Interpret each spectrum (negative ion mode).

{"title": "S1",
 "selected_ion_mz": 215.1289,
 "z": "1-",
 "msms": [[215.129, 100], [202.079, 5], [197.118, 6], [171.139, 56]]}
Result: Likely formula C11H20O4 ([M-H]-, ion C11H19O4-). Estimated probability 1.00.
Peak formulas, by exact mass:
- 171.139 = C10H19O2- loss of CO2
- 197.118 = C11H17O3- loss of H2O
- 215.129 = C11H19O4- (precursor)

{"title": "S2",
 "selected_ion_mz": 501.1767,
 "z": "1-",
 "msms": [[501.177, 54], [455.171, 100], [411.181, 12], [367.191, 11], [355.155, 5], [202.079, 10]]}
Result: Tentative: Dehydroaustinol (C25H28O8, [M+HCOO]-), C=C1C2(C=CC(=O)OC2(C)C)CCC2(C)C13OC14C(=O)OC(C)(C(=C)C12C(=O)OC4C)C3O, or a close isomer.
Peak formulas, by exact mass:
- 355.155 = C21H23O5-
- 367.191 = C23H27O4-
- 411.181 = C24H27O6- loss of C2H2O4
- 455.171 = C25H27O8- loss of CH2O2
- 501.177 = C26H29O10- (precursor)

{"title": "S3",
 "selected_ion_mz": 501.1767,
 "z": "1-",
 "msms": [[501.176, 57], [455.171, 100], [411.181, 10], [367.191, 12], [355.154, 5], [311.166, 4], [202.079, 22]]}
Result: [M+HCOO]- of C25H28O8. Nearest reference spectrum Dehydroaustinol, C=C1C2(C=CC(=O)OC2(C)C)CCC2(C)C13OC14C(=O)OC(C)(C(=C)C12C(=O)OC4C)C3O; the fit is partial, so an isomer is as likely.
Peak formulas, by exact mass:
- 311.166 = C20H23O3-
- 367.191 = C23H27O4-
- 411.181 = C24H27O6- loss of C2H2O4
- 455.171 = C25H27O8- loss of CH2O2
- 501.176 = C26H29O10- (precursor)

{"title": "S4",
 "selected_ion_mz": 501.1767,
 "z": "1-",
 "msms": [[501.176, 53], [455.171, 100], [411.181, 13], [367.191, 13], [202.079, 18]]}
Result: The ion is C26H29O10-. Estimated probability 1.00.
Peak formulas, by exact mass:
- 367.191 = C23H27O4-
- 411.181 = C24H27O6- loss of C2H2O4
- 455.171 = C25H27O8- loss of CH2O2
- 501.176 = C26H29O10- (precursor)

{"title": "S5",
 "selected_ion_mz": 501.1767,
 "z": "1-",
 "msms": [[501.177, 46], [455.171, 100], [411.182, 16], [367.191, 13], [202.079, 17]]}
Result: The ion is C26H29O10-. Estimated probability 1.00.
Peak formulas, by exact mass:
- 367.191 = C23H27O4-
- 411.182 = C24H27O6- loss of C2H2O4
- 455.171 = C25H27O8- loss of CH2O2
- 501.177 = C26H29O10- (precursor)

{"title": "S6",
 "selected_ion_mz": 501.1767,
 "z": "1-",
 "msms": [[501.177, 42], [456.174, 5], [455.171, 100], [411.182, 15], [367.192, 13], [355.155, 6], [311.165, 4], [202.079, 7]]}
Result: Formula C25H28O8, ion [M+HCOO]-. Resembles Dehydroaustinol (C=C1C2(C=CC(=O)OC2(C)C)CCC2(C)C13OC14C(=O)OC(C)(C(=C)C12C(=O)OC4C)C3O) but not peak for peak; possibly an isomer.
Peak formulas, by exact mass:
- 311.165 = C20H23O3-
- 355.155 = C21H23O5-
- 367.192 = C23H27O4-
- 411.182 = C24H27O6- loss of C2H2O4
- 455.171 = C25H27O8- loss of CH2O2
- 501.177 = C26H29O10- (precursor)

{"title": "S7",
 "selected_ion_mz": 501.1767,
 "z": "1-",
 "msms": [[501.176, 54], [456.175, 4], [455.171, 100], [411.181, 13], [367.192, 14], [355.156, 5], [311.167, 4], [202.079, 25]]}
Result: Formula C25H28O8, ion [M+HCOO]-. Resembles Dehydroaustinol (C=C1C2(C=CC(=O)OC2(C)C)CCC2(C)C13OC14C(=O)OC(C)(C(=C)C12C(=O)OC4C)C3O) but not peak for peak; possibly an isomer.
Peak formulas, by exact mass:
- 355.156 = C21H23O5-
- 367.192 = C23H27O4-
- 411.181 = C24H27O6- loss of C2H2O4
- 455.171 = C25H27O8- loss of CH2O2
- 501.176 = C26H29O10- (precursor)

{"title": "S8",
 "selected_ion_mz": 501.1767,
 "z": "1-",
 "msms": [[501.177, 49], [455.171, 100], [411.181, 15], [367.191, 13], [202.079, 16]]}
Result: The ion is C26H29O10-. Estimated probability 1.00.
Peak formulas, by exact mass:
- 367.191 = C23H27O4-
- 411.181 = C24H27O6- loss of C2H2O4
- 455.171 = C25H27O8- loss of CH2O2
- 501.177 = C26H29O10- (precursor)

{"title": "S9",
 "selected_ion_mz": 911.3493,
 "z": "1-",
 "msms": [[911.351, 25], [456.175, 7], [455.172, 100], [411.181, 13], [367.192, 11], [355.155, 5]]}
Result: The ion is C50H55O16-. Estimated probability 0.93.
Peak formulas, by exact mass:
- 355.155 = C21H23O5-
- 367.192 = C23H27O4-
- 411.181 = C24H27O6-
- 455.172 = C25H27O8-
- 911.351 = C50H55O16- (precursor)

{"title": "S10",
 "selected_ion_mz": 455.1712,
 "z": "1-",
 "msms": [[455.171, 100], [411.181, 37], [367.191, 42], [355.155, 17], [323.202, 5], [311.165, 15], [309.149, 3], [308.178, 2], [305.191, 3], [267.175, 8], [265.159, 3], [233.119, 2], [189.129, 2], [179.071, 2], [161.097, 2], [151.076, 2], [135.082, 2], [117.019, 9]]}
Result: The ion is C25H27O8-. Estimated probability 1.00.
Peak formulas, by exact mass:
- 117.019 = C4H5O4-
- 135.082 = C9H11O-
- 151.076 = C9H11O2-
- 161.097 = C11H13O-
- 179.071 = C10H11O3-
- 189.129 = C13H17O-
- 233.119 = C14H17O3-
- 267.175 = C19H23O-
- 305.191 = C22H25O-
- 309.149 = C20H21O3-
- 311.165 = C20H23O3-
- 323.202 = C22H27O2-
- 355.155 = C21H23O5-
- 367.191 = C23H27O4- loss of C2O4
- 411.181 = C24H27O6- loss of CO2
- 455.171 = C25H27O8- (precursor)

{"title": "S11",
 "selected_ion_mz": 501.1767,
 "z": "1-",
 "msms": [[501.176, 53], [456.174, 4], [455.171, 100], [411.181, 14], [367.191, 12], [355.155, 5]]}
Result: [M+HCOO]- of C25H28O8. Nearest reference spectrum Dehydroaustinol, C=C1C2(C=CC(=O)OC2(C)C)CCC2(C)C13OC14C(=O)OC(C)(C(=C)C12C(=O)OC4C)C3O; the fit is partial, so an isomer is as likely.
Peak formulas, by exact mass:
- 355.155 = C21H23O5-
- 367.191 = C23H27O4-
- 411.181 = C24H27O6- loss of C2H2O4
- 455.171 = C25H27O8- loss of CH2O2
- 501.176 = C26H29O10- (precursor)

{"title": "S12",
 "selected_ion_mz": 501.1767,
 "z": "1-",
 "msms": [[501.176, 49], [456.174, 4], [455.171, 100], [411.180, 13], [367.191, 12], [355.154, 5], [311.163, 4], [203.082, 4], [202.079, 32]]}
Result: Formula C25H28O8, ion [M+HCOO]-. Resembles Dehydroaustinol (C=C1C2(C=CC(=O)OC2(C)C)CCC2(C)C13OC14C(=O)OC(C)(C(=C)C12C(=O)OC4C)C3O) but not peak for peak; possibly an isomer.
Peak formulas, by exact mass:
- 355.154 = C21H23O5-
- 367.191 = C23H27O4-
- 411.180 = C24H27O6- loss of C2H2O4
- 455.171 = C25H27O8- loss of CH2O2
- 501.176 = C26H29O10- (precursor)

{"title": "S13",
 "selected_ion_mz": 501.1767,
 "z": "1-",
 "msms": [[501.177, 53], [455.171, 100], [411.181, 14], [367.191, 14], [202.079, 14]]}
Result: The ion is C26H29O10-. Estimated probability 1.00.
Peak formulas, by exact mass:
- 367.191 = C23H27O4-
- 411.181 = C24H27O6- loss of C2H2O4
- 455.171 = C25H27O8- loss of CH2O2
- 501.177 = C26H29O10- (precursor)

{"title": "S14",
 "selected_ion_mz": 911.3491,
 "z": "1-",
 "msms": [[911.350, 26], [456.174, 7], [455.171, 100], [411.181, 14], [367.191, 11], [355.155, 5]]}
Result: The ion is C50H55O16-. Estimated probability 0.93.
Peak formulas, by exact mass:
- 355.155 = C21H23O5-
- 367.191 = C23H27O4-
- 411.181 = C24H27O6-
- 455.171 = C25H27O8-
- 911.350 = C50H55O16- (precursor)

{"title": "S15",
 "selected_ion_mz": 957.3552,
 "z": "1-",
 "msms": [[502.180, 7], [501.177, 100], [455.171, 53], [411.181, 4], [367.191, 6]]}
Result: The ion is C51H57O18-. This ion alone may not settle the call. Estimated probability 0.91.
Peak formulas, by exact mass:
- 367.191 = C23H27O4-
- 411.181 = C24H27O6-
- 455.171 = C25H27O8-
- 501.177 = C26H29O10-

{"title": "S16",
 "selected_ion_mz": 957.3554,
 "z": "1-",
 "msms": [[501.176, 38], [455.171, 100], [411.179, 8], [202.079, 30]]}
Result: The ion is C51H57O18-. This ion alone may not settle the call. Estimated probability 0.91.
Peak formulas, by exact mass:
- 455.171 = C25H27O8-
- 501.176 = C26H29O10-

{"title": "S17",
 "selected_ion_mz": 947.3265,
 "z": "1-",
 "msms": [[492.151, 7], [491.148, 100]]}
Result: The ion is C50H56ClO16-. This ion alone may not settle the call. Estimated probability 0.91.
Peak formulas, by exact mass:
- 491.148 = C25H28ClO8-

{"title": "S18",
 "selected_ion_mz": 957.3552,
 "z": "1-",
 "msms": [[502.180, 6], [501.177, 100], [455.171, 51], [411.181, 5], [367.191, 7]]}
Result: The ion is C51H57O18-. This ion alone may not settle the call. Estimated probability 0.91.
Peak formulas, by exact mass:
- 367.191 = C23H27O4-
- 411.181 = C24H27O6-
- 455.171 = C25H27O8-
- 501.177 = C26H29O10-
